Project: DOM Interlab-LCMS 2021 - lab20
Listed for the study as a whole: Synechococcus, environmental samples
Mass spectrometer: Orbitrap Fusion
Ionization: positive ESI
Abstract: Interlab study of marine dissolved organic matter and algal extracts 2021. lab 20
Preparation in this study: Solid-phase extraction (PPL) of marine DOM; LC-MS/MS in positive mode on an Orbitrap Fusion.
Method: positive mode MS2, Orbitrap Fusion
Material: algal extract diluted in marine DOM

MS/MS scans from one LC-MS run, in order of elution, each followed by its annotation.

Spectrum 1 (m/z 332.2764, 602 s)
strong (>30%): 283.223 [C17H31O3+ (CH7NO lost)] 251.198 [C16H27O2+ (C2H11NO2 lost)] 203.125 [C10H19O4+] 187.131 [C10H19O3+]
medium (5-30%): 314.273 233.187 [C16H25O+ (C2H13NO3 lost)] 215.177 [C16H23+] 155.105 [C9H15O2+] 153.089 [C9H13O2+] 141.089 [C8H13O2+] 135.079 [C9H11O+] 125.095 [C8H13O+] 123.079 [C8H11O+] 121.100 [C9H13+]
-> Likely formula C18H34O4 ([M+NH4]+, ion C18H38NO4+).

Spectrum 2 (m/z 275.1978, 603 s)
strong (>30%): 275.197 [C18H27O2+ (precursor)]
medium (5-30%): 257.187 [C18H25O+ (H2O lost)] 247.203 [C17H27O+ (CO lost)] 229.192 [C17H25+ (CH2O2 lost)] 173.130 [C13H17+] 163.110 [C11H15O+] 161.131 [C12H17+] 159.115 [C12H15+] 149.094 [C10H13O+] 147.115 [C11H15+] 145.099 [C11H13+] 133.100 [C10H13+] 131.084 [C10H11+] 121.100 [C9H13+]
-> The ion is C18H27O2+.

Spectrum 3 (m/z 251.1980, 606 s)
strong (>30%): 251.198 [C16H27O2+ (precursor)] 141.089 [C8H13O2+]
medium (5-30%): 233.187 [C16H25O+ (H2O lost)] 215.177 [C16H23+ (2 H2O lost)] 205.193 [C15H25+ (CH2O2 lost)] 163.110 [C11H15O+ (C5H12O lost)] 153.126 [C10H17O+ (C6H10O lost)] 151.110 [C10H15O+] 149.131 [C11H17+] 137.095 [C9H13O+] 135.115 [C10H15+] 133.100 [C10H13+] 123.115 [C9H15+] 121.100 [C9H13+]
-> The ion is C16H27O2+.

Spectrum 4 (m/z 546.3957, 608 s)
strong (>30%): 546.394 [C29H56NO8+ (precursor)] 529.367 [C29H53O8+ (NH3 lost)] 403.228 [C20H35O8+] 291.228 [C19H31O2+] 133.084
medium (5-30%): 335.253 247.203 [C17H27O+] 209.114 [C12H17O3+] 203.125 [C10H19O4+] 177.110 165.089 [C10H13O2+] 148.034 147.079 [C10H11O+] 121.063 [C8H9O+]
-> Likely formula C29H52O8 ([M+NH4]+, ion C29H56NO8+). Likely class: Benzene and substituted derivatives.
Candidates for C29H52O8 [M+NH4]+, with the chance of each: 0.31 CCCCCCC(C)(C)c1ccc(OCCOCCOCCOCCOCCOCCOCCO)cc1; 0.15 CCCCCCCCCc1ccc(OCCOCCOCCOCCOCCOCCOCCO)cc1; 0.05 CCC(C)CCC(CC)c1ccc(OCCOCCOCCOCCOCCOCCOCCO)cc1; 0.04 CC(C)CCCCCCc1ccc(OCCOCCOCCOCCOCCOCCOCCO)cc1; 0.45 not listed

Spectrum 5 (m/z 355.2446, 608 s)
strong (>30%): 323.218 [C19H31O4+ (CH4O lost)] 291.192 [C18H27O3+ (C2H8O2 lost)]
medium (5-30%): 273.182 [C18H25O2+ (C2H10O3 lost)] 263.197 [C17H27O2+ (C3H8O3 lost)] 181.120 [C11H17O2+]
weak (<5%): 291.229 207.135 193.120 179.105 [C11H15O2+] 155.105 [C9H15O2+]
-> Likely formula C20H34O5 ([M+H]+, ion C20H35O5+).

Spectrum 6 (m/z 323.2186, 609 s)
strong (>30%): 291.192 [C18H27O3+ (CH4O lost)]
medium (5-30%): 323.217 [C19H31O4+ (precursor)] 305.207 [C19H29O3+ (H2O lost)] 291.228 273.181 [C18H25O2+ (CH6O2 lost)] 263.197 [C17H27O2+ (C2H4O2 lost)] 245.187 [C17H25O+ (C2H6O3 lost)] 207.135 [C13H19O2+] 193.120 [C12H17O2+] 181.120 [C11H17O2+] 179.104 [C11H15O2+] 165.089 [C10H13O2+] 155.105 [C9H15O2+] 133.100 [C10H13+]
-> The ion is C19H31O4+. Possibly an in-source product of 5.

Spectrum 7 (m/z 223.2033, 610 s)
strong (>30%): 223.203 [C15H27O+ (precursor)] 141.126 [C9H17O+ (C6H10 lost)] 125.095 [C8H13O+ (C7H14 lost)]
medium (5-30%): 205.193 [C15H25+ (H2O lost)] 163.146 [C12H19+ (C3H8O lost)] 153.125 [C10H17O+ (C5H10 lost)] 149.131 [C11H17+ (C4H10O lost)] 139.110 [C9H15O+ (C6H12 lost)] 135.115 [C10H15+ (C5H12O lost)] 123.115 [C9H15+] 121.100 [C9H13+]
weak (<5%): 163.110 149.021 145.099
-> The ion is C15H27O+.

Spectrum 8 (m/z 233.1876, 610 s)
strong (>30%): 233.187 [C16H25O+ (precursor)] 215.177 [C16H23+ (H2O lost)]
medium (5-30%): 177.125 [C12H17O+ (C4H8 lost)] 173.130 [C13H17+ (C3H8O lost)] 163.110 [C11H15O+ (C5H10 lost)] 159.115 [C12H15+ (C4H10O lost)] 149.131 [C11H17+ (C5H8O lost)] 149.094 [C10H13O+ (C6H12 lost)] 147.115 [C11H15+ (C5H10O lost)] 145.099 [C11H13+ (C5H12O lost)] 135.115 [C10H15+ (C6H10O lost)] 133.100 [C10H13+] 131.084 [C10H11+] 121.100 [C9H13+]
-> The ion is C16H25O+.

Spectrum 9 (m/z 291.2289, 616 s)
strong (>30%): 291.228 [C19H31O2+ (precursor)] 249.182 [C16H25O2+ (C3H6 lost)]
medium (5-30%): 259.202 [C18H27O+ (CH4O lost)] 241.192 [C18H25+ (CH6O2 lost)] 233.151 [C15H21O2+ (C4H10 lost)] 217.192 [C16H25+ (C3H6O2 lost)] 161.130 [C12H17+] 149.131 [C11H17+] 147.115 [C11H15+] 135.115 [C10H15+] 133.100 [C10H13+] 121.100 [C9H13+]
weak (<5%): 175.146 [C13H19+] 163.146 [C12H19+]
-> The ion is C19H31O2+.

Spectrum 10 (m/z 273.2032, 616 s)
strong (>30%): 273.203 [C15H29O4+ (precursor)] 195.172 [C13H23O+ (C2H6O3 lost)] 187.146 [C14H19+ (CH10O4 lost)] 177.162 [C13H21+ (C2H8O4 lost)] 121.100 [C9H13+]
medium (5-30%): 259.187 [C14H27O4+ (CH2 lost)] 227.198 [C14H27O2+ (CH2O2 lost)] 223.166 [C14H23O2+ (CH6O2 lost)] 205.156 [C14H21O+ (CH8O3 lost)] 145.099 [C11H13+] 139.110 [C9H15O+] 135.115 [C10H15+] 131.084 [C10H11+] 125.095 [C8H13O+]
-> The ion is C15H29O4+. Likely class: Fatty Acyls.

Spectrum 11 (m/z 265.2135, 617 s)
strong (>30%): 265.213 [C17H29O2+ (precursor)] 233.187 [C16H25O+ (CH4O lost)] 215.177 [C16H23+ (CH6O2 lost)] 149.131 [C11H17+] 135.115 [C10H15+] 123.115 [C9H15+] 121.100 [C9H13+]
medium (5-30%): 191.177 [C14H23+ (C3H6O2 lost)] 173.130 159.115 145.099 [C11H13+] 137.131 [C10H17+] 133.100 [C10H13+] 131.084 [C10H11+]
-> The ion is C17H29O2+.

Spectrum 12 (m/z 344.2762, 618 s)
strong (>30%): 326.265 [C19H36NO3+ (H2O lost)]
medium (5-30%): 344.275 [C19H38NO4+ (precursor)] 313.233 [C18H33O4+ (CH5N lost)] 295.223 [C18H31O3+ (CH7NO lost)] 294.238 277.213 [C18H29O2+ (CH9NO2 lost)] 266.244 [C17H32NO+ (C2H6O3 lost)] 263.197 [C17H27O2+ (C2H11NO2 lost)] 237.218 [C16H29O+] 219.208 [C16H27+] 149.131 [C11H17+] 135.115 [C10H15+] 121.100 [C9H13+]
weak (<5%): 137.131 [C10H17+]
-> The ion is C19H38NO4+.

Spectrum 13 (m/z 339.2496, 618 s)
strong (>30%): 307.223 [C19H31O3+ (CH4O lost)] 275.197 [C18H27O2+ (C2H8O2 lost)]
medium (5-30%): 257.187 [C18H25O+ (C2H10O3 lost)] 247.203 [C17H27O+ (C3H8O3 lost)] 191.141 [C13H19O+] 187.109 177.125 [C12H17O+] 173.130 [C13H17+] 163.110 [C11H15O+] 159.115 [C12H15+] 151.110 [C10H15O+] 149.131 [C11H17+] 137.094 [C9H13O+] 133.100 [C10H13+]
-> Likely formula C20H34O4 ([M+H]+, ion C20H35O4+).

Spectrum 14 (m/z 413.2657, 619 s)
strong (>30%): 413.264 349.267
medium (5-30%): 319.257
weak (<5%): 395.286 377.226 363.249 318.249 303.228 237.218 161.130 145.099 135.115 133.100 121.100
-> Unassigned.

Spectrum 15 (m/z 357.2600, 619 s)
strong (>30%): 311.218 [C18H31O4+ (C2H6O lost)] 293.208 [C18H29O3+ (C2H8O2 lost)] 275.197 [C18H27O2+ (C2H10O3 lost)] 265.213 [C17H29O2+ (C3H8O3 lost)] 237.218 [C16H29O+]
medium (5-30%): 339.285 307.223 [C19H31O3+ (CH6O2 lost)] 265.249 [C18H33O+ (C2H4O4 lost)] 247.239 [C18H31+] 247.203 [C17H27O+] 149.131 [C11H17+] 135.115 [C10H15+] 133.100 [C10H13+] 121.100 [C9H13+]
-> Likely formula C20H36O5 ([M+H]+, ion C20H37O5+).

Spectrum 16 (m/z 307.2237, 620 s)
strong (>30%): 307.223 [C19H31O3+ (precursor)] 275.197 [C18H27O2+ (CH4O lost)]
medium (5-30%): 257.187 [C18H25O+ (CH6O2 lost)] 247.203 [C17H27O+ (C2H4O2 lost)] 229.192 163.110 [C11H15O+] 159.115 [C12H15+] 151.110 [C10H15O+] 149.094 [C10H13O+] 147.115 [C11H15+] 145.099 [C11H13+] 137.094 [C9H13O+] 133.100 [C10H13+] 121.100 [C9H13+]
-> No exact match. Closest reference: 8-[3-oxo-2-[(E)-pent-2-enyl]cyclopenten-1-yl]octanoic acid, CCC=CCC1=C(CCCCCCCC(=O)O)CCC1=O ([M+H]+ 293.2111), shifted by +14.0157 (+CH2). So [M+H]+ of C19H30O3. Treat the relationship as a lead only. May be an in-source fragment of 13.

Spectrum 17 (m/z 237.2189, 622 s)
strong (>30%): 237.218 [C16H29O+ (precursor)] 219.208 [C16H27+ (H2O lost)] 149.131 [C11H17+ (C5H12O lost)] 135.115 [C10H15+] 121.100 [C9H13+]
medium (5-30%): 177.162 [C13H21+ (C3H8O lost)] 163.146 [C12H19+ (C4H10O lost)] 148.043 148.036 139.110 [C9H15O+ (C7H14 lost)] 137.131 [C10H17+] 131.084 125.094 [C8H13O+] 123.115 [C9H15+]
-> The ion is C16H29O+. Co-elutes with 12, which gives this ion as a fragment: possibly formed in the source.

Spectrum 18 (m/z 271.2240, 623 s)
strong (>30%): 271.223 [C16H31O3+ (precursor)] 235.203 [C16H27O+ (2 H2O lost)] 225.218 [C15H29O+ (CH2O2 lost)] 217.192 [C16H25+ (3 H2O lost)]
medium (5-30%): 253.213 [C16H29O2+ (H2O lost)] 207.208 [C15H27+ (CH2O2 + H2O lost)] 161.130 151.146 [C11H19+] 147.115 [C11H15+] 137.131 [C10H17+] 135.115 [C10H15+] 133.100 [C10H13+] 123.115 [C9H15+] 121.100 [C9H13+]
-> The ion is C16H31O3+. Likely class: Fatty Acyls.

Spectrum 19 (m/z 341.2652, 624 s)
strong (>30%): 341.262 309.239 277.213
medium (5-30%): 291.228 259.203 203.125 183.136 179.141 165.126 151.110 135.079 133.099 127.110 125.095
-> Not annotated.

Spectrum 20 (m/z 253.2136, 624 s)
strong (>30%): 253.213 [C16H29O2+ (precursor)] 235.203 [C16H27O+ (H2O lost)] 217.193 [C16H25+ (2 H2O lost)] 203.177 [C15H23+ (CH6O2 lost)] 161.130 151.146 [C11H19+] 148.041 148.034 147.115 137.131 [C10H17+] 135.115 [C10H15+] 133.100 [C10H13+] 123.115 [C9H15+] 121.100 [C9H13+]
-> The ion is C16H29O2+. Another ion of the same compound would help confirm this. May be an in-source fragment of 18.

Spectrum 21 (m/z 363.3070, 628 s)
strong (>30%): 363.306 [C20H43O5+ (precursor)] 195.120 [C8H19O5+] 133.084
medium (5-30%): 257.245 [C16H33O2+] 177.110 151.095 [C6H15O4+] 130.085
weak (<5%): 331.224 322.270
-> The ion is C20H43O5+.

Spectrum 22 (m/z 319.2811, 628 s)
strong (>30%): 151.095 [C6H15O4+] 133.084
medium (5-30%): 319.278 [C18H39O4+ (precursor)] 272.851 130.085
weak (<5%): 295.867 244.857
-> Likely formula C18H38O4 ([M+H]+, ion C18H39O4+).
Candidates for C18H38O4 [M+H]+, with the chance of each: 0.21 Triethylene Glycol Monododecyl Ether, CCCCCCCCCCCCOCCOCCOCCO; 0.79 not listed

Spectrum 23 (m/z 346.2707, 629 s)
strong (>30%): 346.270 [C22H36NO2+ (precursor)] 328.260 [C22H34NO+ (H2O lost)] 300.265 [C21H34N+ (CH2O2 lost)]
medium (5-30%): 310.249 [C22H32N+ (2 H2O lost)]
-> The ion is C22H36NO2+.

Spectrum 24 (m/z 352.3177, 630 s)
strong (>30%): 335.290 [C22H39O2+ (NH3 lost)]
medium (5-30%): 352.316 [C22H42NO2+ (precursor)] 317.280 [C22H37O+ (H2O + NH3 lost)] 307.296 [C21H39O+ (CH3NO lost)] 278.244 [C18H32NO+ (C4H10O lost)] 137.131 [C10H17+] 135.115 [C10H15+] 123.115 [C9H15+] 121.100 [C9H13+]
weak (<5%): 320.255 292.260 [C19H34NO+ (C3H8O lost)] 161.130 [C12H17+] 153.125 [C10H17O+] 149.131 [C11H17+]
-> The ion is C22H42NO2+.

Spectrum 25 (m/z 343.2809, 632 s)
strong (>30%): 279.229 [C18H31O2+ (C2H8O2 lost)] 201.146 [C11H21O3+] 169.120 [C10H17O2+] 137.094 [C9H13O+]
medium (5-30%): 311.254 [C19H35O3+ (CH4O lost)] 275.197 261.218 [C18H29O+ (C2H10O3 lost)] 187.131 [C10H19O3+] 159.136 [C9H19O2+] 155.105 [C9H15O2+] 153.126 [C10H17O+] 151.110 [C10H15O+] 135.115 [C10H15+] 127.110 [C8H15O+]
-> Likely formula C20H38O4 ([M+H]+, ion C20H39O4+).
Candidates for C20H38O4 [M+H]+, with the chance of each: 0.19 Dimethyl octadecanedioate, COC(=O)CCCCCCCCCCCCCCCCC(=O)OC; 0.09 18-ethoxy-18-oxooctadecanoic acid, CCOC(=O)CCCCCCCCCCCCCCCCC(=O)O; 0.05 dimethyl 9-methylheptadecanedioate, COC(=O)CCCCCCCC(C)CCCCCCCC(=O)OC; 0.67 not listed

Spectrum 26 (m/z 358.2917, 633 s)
strong (>30%): 340.281 [C20H38NO3+ (H2O lost)]
medium (5-30%): 358.291 [C20H40NO4+ (precursor)] 309.239 [C19H33O3+ (CH7NO lost)] 308.255 [C19H34NO2+ (CH6O2 lost)] 280.260 [C18H34NO+ (C2H6O3 lost)] 277.213 [C18H29O2+ (C2H11NO2 lost)] 251.234 [C17H31O+] 233.223 [C17H29+] 149.131 [C11H17+] 135.115 [C10H15+] 121.100 [C9H13+]
weak (<5%): 326.265 [C19H36NO3+ (CH4O lost)] 298.270 163.146
-> The ion is C20H40NO4+.

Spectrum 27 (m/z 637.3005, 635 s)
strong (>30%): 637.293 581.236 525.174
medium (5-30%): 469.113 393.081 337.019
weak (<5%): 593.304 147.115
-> No annotation.

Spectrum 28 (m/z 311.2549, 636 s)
strong (>30%): 279.229 [C18H31O2+ (CH4O lost)] 261.218 [C18H29O+ (CH6O2 lost)] 183.136 [C11H19O2+]
medium (5-30%): 311.254 [C19H35O3+ (precursor)] 251.234 [C17H31O+ (C2H4O2 lost)] 243.208 [C18H27+ (CH8O3 lost)] 233.224 [C17H29+ (C2H6O3 lost)] 203.125 181.156 [C12H21O+] 173.130 169.157 [C11H21O+] 161.131 [C12H17+] 153.126 [C10H17O+] 149.131 [C11H17+]
-> The ion is C19H35O3+.

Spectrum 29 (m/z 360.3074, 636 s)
strong (>30%): 311.254 [C19H35O3+ (CH7NO lost)] 279.229 [C18H31O2+ (C2H11NO2 lost)] 203.125 [C10H19O4+] 187.131 [C10H19O3+]
medium (5-30%): 314.280 261.218 [C18H29O+ (C2H13NO3 lost)] 183.136 [C11H19O2+] 173.115 [C9H17O3+] 155.105 [C9H15O2+] 143.141 [C9H19O+] 141.126 [C9H17O+] 141.089 [C8H13O2+] 125.095 [C8H13O+] 123.079 [C8H11O+]
-> Likely formula C20H38O4 ([M+NH4]+, ion C20H42NO4+).

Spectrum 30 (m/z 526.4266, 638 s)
strong (>30%): 327.197 [C14H31O8+] 133.084
medium (5-30%): 526.426 [C27H60NO8+ (precursor)] 509.399 [C27H57O8+ (NH3 lost)] 283.172 [C12H27O7+] 177.110
weak (<5%): 239.146 [C10H23O6+] 221.136
-> Likely formula C27H56O8 ([M+NH4]+, ion C27H60NO8+). Likely class: Organooxygen compounds.

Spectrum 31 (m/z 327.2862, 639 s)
strong (>30%): 327.285 [C20H39O3+ (precursor)]
medium (5-30%): 295.259 [C19H35O2+ (CH4O lost)] 263.234 [C18H31O+ (C2H8O2 lost)] 245.223 [C18H29+ (C2H10O3 lost)] 163.146 [C12H19+] 161.131 [C12H17+] 151.110 [C10H15O+] 149.131 [C11H17+] 147.115 [C11H15+] 137.094 [C9H13O+] 135.115 [C10H15+] 133.100 [C10H13+] 123.115 [C9H15+] 121.100 [C9H13+]
-> The ion is C20H39O3+. Likely class: Fatty Acyls.

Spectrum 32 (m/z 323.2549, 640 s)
strong (>30%): 323.254 [C20H35O3+ (precursor)]
medium (5-30%): 291.228 [C19H31O2+ (CH4O lost)] 259.202 [C18H27O+ (C2H8O2 lost)] 259.060 241.192 [C18H25+ (C2H10O3 lost)] 217.192 [C16H25+] 175.146 [C13H19+] 163.146 [C12H19+] 161.130 [C12H17+] 149.131 [C11H17+] 147.115 [C11H15+] 135.115 [C10H15+] 133.100 [C10H13+] 121.100 [C9H13+]
-> The ion is C20H35O3+.

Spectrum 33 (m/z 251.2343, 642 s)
strong (>30%): 251.234 [C17H31O+ (precursor)] 169.157 [C11H21O+ (C6H10 lost)]
medium (5-30%): 233.223 [C17H29+ (H2O lost)] 153.125 [C10H17O+ (C7H14 lost)] 151.146 [C11H19+] 141.126 [C9H17O+] 135.115 [C10H15+] 121.100 [C9H13+]
weak (<5%): 195.172 [C13H23O+ (C4H8 lost)] 183.172 [C12H23O+ (C5H8 lost)] 149.131 [C11H17+] 139.110 123.115 [C9H15+]
-> The ion is C17H31O+.
